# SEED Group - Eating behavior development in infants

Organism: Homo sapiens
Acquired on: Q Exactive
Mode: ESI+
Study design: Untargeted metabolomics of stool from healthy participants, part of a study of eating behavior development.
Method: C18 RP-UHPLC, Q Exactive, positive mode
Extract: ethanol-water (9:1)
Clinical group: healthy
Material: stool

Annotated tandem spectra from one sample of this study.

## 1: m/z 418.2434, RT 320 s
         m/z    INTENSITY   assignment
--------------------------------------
    221.1537         1000  C14H21O2+
    161.1324          746    C12H17+
    236.1492          484 C10H22NO5+
    203.1431          476   C14H19O+
    239.1640          318  C14H23O3+
     81.0700          311      C6H9+
    175.1481          268    C13H19+
    119.0855          262     C9H11+
    121.1011          251     C9H13+
    185.1324          224    C14H17+
    107.0855          224     C8H11+
     95.0854          217     C7H11+
    281.1742          205  C16H25O4+
     93.0698          198      C7H9+
Assignment: Composition C20H36NO8+; not identified further. Estimated probability 1.00.

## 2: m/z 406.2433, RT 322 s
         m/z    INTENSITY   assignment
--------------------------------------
    149.1325         1000    C11H17+
    107.0855          393     C8H11+
     93.0698          383      C7H9+
    121.1011          239     C9H13+
     81.0700          181      C6H9+
    269.1743          124  C15H25O4+
     79.0543          117      C6H7+
     85.0648           80     C5H9O+
    209.1536           78  C13H21O2+
     95.0855           74     C7H11+
     67.0545           70      C5H7+
     83.0856           61     C6H11+
    150.1357           56
    329.1957           47  C17H29O6+
Assignment: C19H36NO8+; most likely C19H32O8 as [M+NH4]+. No structure assigned. Estimated probability 1.00.

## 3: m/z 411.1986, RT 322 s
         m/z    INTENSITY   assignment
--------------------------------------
    411.1967         1000  precursor
    351.1776          744 C17H28NaO6+
    149.1325          558    C11H17+
     93.0698          350      C7H9+
    107.0854          319     C8H11+
    291.1563          275 C15H24NaO4+
    121.1011          219     C9H13+
     81.0699          185      C6H9+
     79.0543          118      C6H7+
     85.0284          102    C4H5O2+
     95.0855           98     C7H11+
     67.0545           88      C5H7+
    231.1354           88 C13H20NaO2+
     85.0649           83     C5H9O+
Assignment: C19H32NaO8+; most likely C19H32O8 as [M+Na]+. No structure assigned. Estimated probability 0.99.

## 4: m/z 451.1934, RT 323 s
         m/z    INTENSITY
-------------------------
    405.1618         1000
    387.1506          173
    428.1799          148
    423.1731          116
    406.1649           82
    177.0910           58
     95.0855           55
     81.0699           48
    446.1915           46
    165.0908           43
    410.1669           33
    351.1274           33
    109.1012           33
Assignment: Unassigned.

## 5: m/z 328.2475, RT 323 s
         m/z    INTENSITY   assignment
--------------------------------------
     93.0699         1000      C7H9+
     69.0701          783      C5H9+
    107.0855          689     C8H11+
     81.0700          674      C6H9+
    149.1325          640    C11H17+
     95.0855          588     C7H11+
     89.0597          564
    121.1011          527     C9H13+
     79.0543          509      C6H7+
     67.0545          481      C5H7+
    133.1011          357
     91.0542          354      C7H7+
    135.0805          300    C9H11O+
    109.1012          300     C8H13+
Assignment: C18H34NO4+; most likely C18H30O4 as [M+NH4]+. No structure assigned. Estimated probability 0.86.

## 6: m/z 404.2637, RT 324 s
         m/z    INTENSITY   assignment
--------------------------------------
    189.1637         1000    C14H21+
    133.1011          469
    149.1325          409    C11H17+
    267.1950          324  C16H27O3+
    109.1011          292     C8H13+
     95.0855          290     C7H11+
    147.1167          278    C11H15+
    107.0855          246     C8H11+
     81.0700          208      C6H9+
    207.1743          195   C14H23O+
     93.0698          173      C7H9+
    121.1011          158     C9H13+
    119.0855          157     C9H11+
    105.0698          139      C8H9+
Assignment: C20H38NO7+; most likely C20H34O7 as [M+NH4]+. No structure assigned. Estimated probability 0.99.

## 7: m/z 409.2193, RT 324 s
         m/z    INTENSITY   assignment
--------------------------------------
    409.2195         1000  precursor
    349.1985          750 C18H30NaO5+
    289.1767          349 C16H26NaO3+
    189.1637          204    C14H21+
     85.0284          189    C4H5O2+
    149.1325          164    C11H17+
    133.1011          162
     95.0855          130     C7H11+
    107.0855          130     C8H11+
     81.0700          122      C6H9+
     93.0699          114      C7H9+
    147.1167          113    C11H15+
    119.0855           83     C9H11+
    109.1011           82     C8H13+
Assignment: C20H34NaO7+; most likely C20H34O7 as [M+Na]+. No structure assigned. Estimated probability 0.99.

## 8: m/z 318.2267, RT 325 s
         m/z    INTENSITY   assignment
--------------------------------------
    163.1480         1000    C12H19+
    181.1585          866   C12H21O+
     81.0699          583      C6H9+
     99.0803          468    C6H11O+
    123.1167          314     C9H15+
     85.0648          281     C5H9O+
    107.0854          268     C8H11+
     67.0545          266      C5H7+
     95.0854          187     C7H11+
    121.1010          183     C9H13+
    241.1795          177  C14H25O3+
     83.0855          162     C6H11+
     93.0698          145      C7H9+
     57.0339          136     C3H5O+
Assignment: C16H32NO5+; most likely C16H28O5 as [M+NH4]+. No structure assigned. Estimated probability 0.92.

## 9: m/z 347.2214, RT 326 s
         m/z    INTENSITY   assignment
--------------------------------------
    165.0910         1000  C10H13O2+
    203.1065          547  C13H15O2+
    329.2105          291  C21H29O3+
    311.1996          157  C21H27O2+
    217.1223          150  C14H17O2+
    347.2218          149  precursor
    177.0909          135  C11H13O2+
    205.1219          125  C13H17O2+
     93.0699          116      C7H9+
     81.0700          114      C6H9+
    149.0961          105   C10H13O+
    107.0855          100     C8H11+
    177.1270           98   C12H17O+
     95.0855           98     C7H11+
Assignment: Composition C21H31O4+; not identified further. Estimated probability 1.00.

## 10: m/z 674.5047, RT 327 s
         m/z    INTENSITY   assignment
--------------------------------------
     59.0495         1000     C3H7O+
    117.0909          353   C6H13O2+
    175.1328          121   C9H19O3+
     57.0339           77     C3H5O+
    115.0753           47   C6H11O2+
    233.1746           36
Assignment: C33H68O12, seen as [M+NH4]+; assigned to PPG (11), CC(O)COC(C)COC(C)COC(C)COC(C)COC(C)COC(C)COC(C)COC(C)COC(C)COC(C)CO. Estimated probability 0.94.
Chance of each structure for C33H68O12 [M+NH4]+: 0.94 PPG (11), CC(O)COC(C)COC(C)COC(C)COC(C)COC(C)COC(C)COC(C)COC(C)COC(C)COC(C)CO | 0.06 not listed

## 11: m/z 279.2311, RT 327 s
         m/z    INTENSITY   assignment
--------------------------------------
    107.0854         1000     C8H11+
     93.0698          982      C7H9+
     81.0699          873      C6H9+
    121.1010          813     C9H13+
     95.0854          739     C7H11+
    149.0960          658   C10H13O+
     67.0545          639      C5H7+
    135.0803          380    C9H11O+
    131.0854          373    C10H11+
    109.1011          366     C8H13+
    135.1166          366    C10H15+
    279.2312          343  precursor
    219.2106          338    C16H27+
     79.0543          337      C6H7+
Assignment: Composition C18H31O2+; not identified further. Estimated probability 1.00.

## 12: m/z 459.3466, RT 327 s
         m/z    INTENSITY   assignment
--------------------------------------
    165.0909         1000  C10H13O2+
    119.0854          288     C9H11+
     81.0699          127      C6H9+
     95.0854          119     C7H11+
    205.1221          114  C13H17O2+
    109.1011           92     C8H13+
     69.0701           80      C5H9+
    135.0803           70    C9H11O+
    107.0854           68     C8H11+
     89.0596           64
    329.1281           63
    121.1010           55     C9H13+
     93.0698           53      C7H9+
     85.0284           50    C4H5O2+
Assignment: Composition C29H47O4+; not identified further. Estimated probability 1.00.
Chance of each structure for C29H46O4 [M+H]+: 0.09 CC(=CCCC(C)CCCC(C)CCCC1(C)CCc2c(C)c(O)c(C)c(C)c2O1)C(=O)O (in silico) | 0.06 Cc1c(C)c2c(c(C=O)c1O)CCC(C)(C(=O)CCC(C)CCCC(C)CCCC(C)C)O2 | 0.85 not listed

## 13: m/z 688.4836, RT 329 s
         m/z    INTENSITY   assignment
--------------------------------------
    131.0702         1000   C6H11O3+
     59.0495          876     C3H7O+
    103.0753          161   C5H11O2+
    117.0910          103   C6H13O2+
     89.0596           57    C4H9O2+
    447.3457           47
    189.1124           46   C9H17O4+
    175.1329           45   C9H19O3+
    115.0753           32
    133.0860           31
Assignment: C33H70NO13+; most likely C33H66O13 as [M+NH4]+. No structure assigned. Estimated probability 0.96.
Chance of each structure for C33H66O13 [M+NH4]+: 0.10 CC(O)COC(C)COC(C)COC(C)COC(C)COC(C)COC(C)COC(C)COC(C)COC(C)COC(C)C(=O)O (in silico) | 0.08 CC(O)COC(C)COC(C)COC(C)COC(C)COC(C)COC(C)COC(C)COC(C)COC(C)COCCC(=O)O | 0.82 not listed

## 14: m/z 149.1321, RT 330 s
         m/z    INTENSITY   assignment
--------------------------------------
    107.0855         1000     C8H11+
     93.0699          940      C7H9+
     79.0544          540      C6H7+
    149.1324          515  precursor
    126.0549          366
    108.0443          294
    105.0334          265
    121.1011          258     C9H13+
     55.0547          248      C4H7+
    122.0190          204
     91.0541          178      C7H7+
     81.0699          174      C6H9+
     69.0701          173      C5H9+
    133.0318          141
Assignment: Composition C11H17+; not identified further. Estimated probability 1.00.

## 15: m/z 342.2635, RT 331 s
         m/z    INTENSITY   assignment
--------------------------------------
     85.0284         1000    C4H5O2+
    342.2642          390  precursor
     86.0964          146    C5H12N+
     60.0812          118    C3H10N+
    132.1019           76  C6H14NO2+
    283.1898           75  C16H27O4+
     81.0701           66      C6H9+
     95.0854           58     C7H11+
    181.1584           57   C12H21O+
    163.1481           53    C12H19+
    162.1126           50  C7H16NO3+
    121.1011           49     C9H13+
     93.0698           43      C7H9+
    107.0854           42     C8H11+
Assignment: [M+H]+ of CAR 12:1, C19H35NO4 (rule-based lipid annotation). The chain is known only by its carbons and double bonds.

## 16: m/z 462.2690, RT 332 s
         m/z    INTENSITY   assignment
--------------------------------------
    205.1586         1000   C14H21O+
    265.1794          846  C16H25O3+
    147.1167          415    C11H15+
    187.1480          331    C14H19+
     95.0491          278     C6H7O+
    131.0855          237    C10H11+
    325.2006          223  C18H29O5+
    145.1010          222    C11H13+
    163.1481          214    C12H19+
    107.0855          163     C8H11+
    119.0854          149     C9H11+
    105.0698          140      C8H9+
     95.0855          139     C7H11+
     81.0700          135      C6H9+
Assignment: C22H40NO9+; most likely C22H36O9 as [M+NH4]+. No structure assigned. Likely class: Carboxylic acids and derivatives. Estimated probability 0.99.

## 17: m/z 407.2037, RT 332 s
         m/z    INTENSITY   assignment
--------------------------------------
    149.1325         1000    C11H17+
    107.0855          510     C8H11+
     93.0699          438      C7H9+
    121.1011          286     C9H13+
    150.1359          237
    407.2035          204  precursor
     81.0700          190      C6H9+
    347.1829          181 C18H28NaO5+
     79.0544          163      C6H7+
    167.1430          145   C11H19O+
    209.1537          138  C13H21O2+
    269.1747          130  C15H25O4+
     95.0855          113     C7H11+
     69.0702           99      C5H9+
Assignment: C20H32NaO7+; most likely C20H32O7 as [M+Na]+. No structure assigned. Estimated probability 0.97.

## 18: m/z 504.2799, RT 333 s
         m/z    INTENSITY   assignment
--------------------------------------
    247.1690         1000  C16H23O2+
    187.1479          465    C14H19+
    147.1167          434    C11H15+
    229.1586          337   C16H21O+
    133.1011          304
    145.1011          258    C11H13+
     95.0855          258     C7H11+
     81.0699          247      C6H9+
    119.0854          232     C9H11+
    107.0854          223     C8H11+
    211.1481          214    C16H19+
    121.1011          210     C9H13+
    105.0698          210      C8H9+
     93.0698          197      C7H9+
Assignment: C24H42NO10+; most likely C24H38O10 as [M+NH4]+. No structure assigned. Estimated probability 0.99.

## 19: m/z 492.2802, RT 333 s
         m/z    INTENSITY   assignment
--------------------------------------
    175.1480         1000    C13H19+
    119.0855          469     C9H11+
    133.1010          399
    105.0698          257      C8H9+
    147.1167          241    C11H15+
     81.0699          226      C6H9+
     95.0854          221     C7H11+
     93.0698          210      C7H9+
     91.0542          185      C7H7+
    235.1691          179  C15H23O2+
    107.0854          155     C8H11+
    121.1010          122     C9H13+
     79.0543           95      C6H7+
    295.1898           93  C17H27O4+
Assignment: C23H42NO10+; most likely C23H38O10 as [M+NH4]+. No structure assigned. Estimated probability 0.97.

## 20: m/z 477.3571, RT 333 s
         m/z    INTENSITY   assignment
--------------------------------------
    165.0910         1000  C10H13O2+
     81.0700          203      C6H9+
     95.0855          179     C7H11+
    109.1012          141     C8H13+
    205.1222          137  C13H17O2+
    116.0705          123
    121.1011          118     C9H13+
    107.0855          113     C8H11+
     93.0698          104      C7H9+
    203.1794          100    C15H23+
    147.1167           91    C11H15+
    123.1167           83     C9H15+
    119.0855           83     C9H11+
     69.0702           77      C5H9+
Assignment: Composition C29H49O5+; not identified further. Estimated probability 0.98.

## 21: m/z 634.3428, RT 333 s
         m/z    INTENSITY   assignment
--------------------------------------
    257.1896         1000   C18H25O+
    199.1479          712    C15H19+
    183.1167          358    C14H15+
    239.1793          342    C18H23+
    145.1011          264    C11H13+
    157.1012          236    C12H13+
    143.0854          203    C11H11+
    197.1323          200    C15H17+
    131.0854          186    C10H11+
     85.0648          181     C5H9O+
     95.0855          178     C7H11+
     93.0699          152      C7H9+
    159.1168          150    C12H15+
    133.1010          143
Assignment: C30H52NO13+; most likely C30H48O13 as [M+NH4]+. No structure assigned. Estimated probability 0.98.

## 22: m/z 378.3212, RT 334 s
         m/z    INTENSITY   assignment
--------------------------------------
    378.3214         1000  precursor
    286.2735          436 C17H36NO2+
    132.1018          144  C6H14NO2+
     58.0655           49     C3H8N+
    287.2768           39
     84.0807           30    C5H10N+
    118.0861           28  C5H12NO2+
     72.0810           23    C4H10N+
     86.0600           21    C4H8NO+
    210.1334           19  C8H20NO5+
    100.0757           18   C5H10NO+
    148.0966           17
    206.1387           16
    360.3110           15
Assignment: Composition C20H44NO5+; not identified further. Estimated probability 0.97.

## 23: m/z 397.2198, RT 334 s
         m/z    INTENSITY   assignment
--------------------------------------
    105.0698         1000      C8H9+
    397.2190          991  precursor
    337.1982          533 C17H30NaO5+
     95.0855          480     C7H11+
     81.0699          446      C6H9+
    357.1480          400
     67.0545          221      C5H7+
    109.1011          212     C8H13+
    121.1011          183     C9H13+
    107.0855          168     C8H11+
    137.1325          165    C10H17+
    137.0592          159    C8H9O2+
    135.1168          146    C10H15+
    123.1167          140     C9H15+
Assignment: C19H34NaO7+; most likely C19H34O7 as [M+Na]+. No structure assigned. Estimated probability 0.92.

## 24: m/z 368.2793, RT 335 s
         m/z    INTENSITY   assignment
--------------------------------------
     85.0284         1000    C4H5O2+
    368.2804          577  precursor
     69.0701          410      C5H9+
     60.0812          165    C3H10N+
    109.1012          144     C8H13+
     95.0854          128     C7H11+
    171.0651          107   C8H11O4+
     97.1012          103     C7H13+
     81.0700           69      C6H9+
    106.0498           63   C3H8NO3+
    189.1637           62    C14H21+
     83.0856           62     C6H11+
    149.1325           55    C11H17+
    123.1168           54     C9H15+
Assignment: CAR 14:2, C21H37NO4, [M+H]+; acylcarnitine by its class-specific fragments. The chain is known only by its carbons and double bonds.

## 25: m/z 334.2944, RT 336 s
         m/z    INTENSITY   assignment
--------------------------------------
    334.2946         1000  precursor
    242.2476          350  C15H32NO+
    286.2734          119 C17H36NO2+
     88.0756           93   C4H10NO+
     86.0600           50    C4H8NO+
    166.1073           45  C6H16NO4+
     95.0854           43     C7H11+
     58.0655           42     C3H8N+
    104.0705           34  C4H10NO2+
     74.0602           33    C3H8NO+
    132.1017           31  C6H14NO2+
     81.0699           30      C6H9+
    109.1011           29     C8H13+
    243.2510           26
Assignment: Composition C18H40NO4+; not identified further. Estimated probability 0.99.

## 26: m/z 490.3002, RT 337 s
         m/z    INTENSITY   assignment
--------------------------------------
    175.1480         1000    C13H19+
    215.1794          960    C16H23+
    159.1167          572    C12H15+
    133.1010          523
    233.1898          456   C16H25O+
    145.1011          419    C11H13+
    293.2104          378  C18H29O3+
    119.0854          350     C9H11+
    173.1323          331    C13H17+
     81.0699          311      C6H9+
     95.0854          300     C7H11+
    121.1010          264     C9H13+
    147.1167          240    C11H15+
    105.0698          222      C8H9+
Assignment: C24H44NO9+; most likely C24H40O9 as [M+NH4]+. No structure assigned. Estimated probability 0.97.

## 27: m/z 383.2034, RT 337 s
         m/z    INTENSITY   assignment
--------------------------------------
    383.2039         1000  precursor
    323.1824          300 C16H28NaO5+
    185.1171          216  C10H17O3+
    107.0854          184     C8H11+
     69.0337          159     C4H5O+
    125.0960          131    C8H13O+
     85.0648          116     C5H9O+
     79.0543           93      C6H7+
     81.0699           90      C6H9+
     67.0545           86      C5H7+
     97.1011           85     C7H13+
    207.0990           63 C10H16NaO3+
    263.1618           52 C14H24NaO3+
     55.0546           34      C4H7+
Assignment: C18H32NaO7+; most likely C18H32O7 as [M+Na]+. No structure assigned. Estimated probability 0.99.

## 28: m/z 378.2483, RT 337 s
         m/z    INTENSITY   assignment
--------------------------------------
    185.1170         1000  C10H17O3+
    107.0854          528     C8H11+
     69.0337          490     C4H5O+
     85.0648          468     C5H9O+
    125.0960          264    C8H13O+
     79.0543          244      C6H7+
     81.0699          221      C6H9+
    245.1379          198  C12H21O5+
     97.1011          172     C7H13+
     67.0545          140      C5H7+
    242.2476          105  C15H32NO+
     55.0546           97      C4H7+
    129.0544           86    C6H9O3+
    186.1203           54
Assignment: C18H36NO7+; most likely C18H32O7 as [M+NH4]+. No structure assigned. Estimated probability 0.99.

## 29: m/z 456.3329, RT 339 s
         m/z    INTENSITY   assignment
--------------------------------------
    456.3311         1000  precursor
     85.0284          946    C4H5O2+
     60.0812          281    C3H10N+
    121.1011          239     C9H13+
    135.1168          214    C10H15+
    277.2156          185  C18H29O2+
     81.0699          153      C6H9+
     95.0854          141     C7H11+
    162.1126          135  C7H16NO3+
     93.0698          131      C7H9+
    438.2995          119
     67.0546           97      C5H7+
    107.0854           97     C8H11+
    149.1324           95    C11H17+
Assignment: Lipid: CAR 18:2;O2 (C25H45NO6, [M+H]+).

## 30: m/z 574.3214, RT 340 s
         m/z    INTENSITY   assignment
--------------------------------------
    199.1480         1000    C15H19+
    257.1897          992   C18H25O+
    131.0855          642    C10H11+
     95.0490          548     C6H7O+
    239.1792          497    C18H23+
    173.1325          493    C13H17+
    157.1012          484    C12H13+
    119.0855          481     C9H11+
    145.1012          464    C11H13+
    133.1010          435
     95.0855          419     C7H11+
     81.0699          417      C6H9+
     93.0698          392      C7H9+
    121.1011          370     C9H13+
Assignment: C28H48NO11+; most likely C28H44O11 as [M+NH4]+. No structure assigned. Estimated probability 0.91.

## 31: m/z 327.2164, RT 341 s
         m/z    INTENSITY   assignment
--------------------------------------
     89.0597         1000
    133.0859          485
     84.9597          275
    189.1637          197    C14H21+
    133.1007          149
     95.0854          147     C7H11+
    149.1325          142    C11H17+
     81.0699          122      C6H9+
    107.0855          120     C8H11+
     93.0698          119      C7H9+
    177.1122           94
    121.1012           82     C9H13+
    147.1168           78    C11H15+
    261.0730           78
Assignment: C18H31O5+; most likely C18H30O5 as [M+H]+. No structure assigned. Likely class: Prenol lipids. Estimated probability 0.94.

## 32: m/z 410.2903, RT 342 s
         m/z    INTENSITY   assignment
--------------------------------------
    410.2899         1000  precursor
    109.1011          295     C8H13+
    189.1637          286    C14H21+
     85.0285          266    C4H5O2+
     67.0545          254      C5H7+
    133.1011          205
    119.0854          195     C9H11+
     60.0812          182    C3H10N+
     81.0700          151      C6H9+
     95.0854          136     C7H11+
    107.0855          135     C8H11+
     91.0542          128      C7H7+
     93.0698          117      C7H9+
    121.1011           90     C9H13+
Assignment: Level 3: CAR 16:3;O | C23H39NO5 | [M+H]+. Only the carbons, unsaturation and extra oxygens of the chain are known.

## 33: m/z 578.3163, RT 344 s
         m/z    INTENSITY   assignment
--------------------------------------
    201.1637         1000    C15H21+
    145.1011          469    C11H13+
    159.1168          377    C12H15+
    131.0855          344    C10H11+
    261.1847          308  C17H25O2+
    119.0855          257     C9H11+
    173.1324          232    C13H17+
    105.0698          207      C8H9+
    107.0855          199     C8H11+
    117.0698          194      C9H9+
    147.1168          188    C11H15+
    133.1011          185
     93.0699          185      C7H9+
     95.0855          177     C7H11+
Assignment: C27H48NO12+; most likely C27H44O12 as [M+NH4]+. No structure assigned. Estimated probability 0.90.
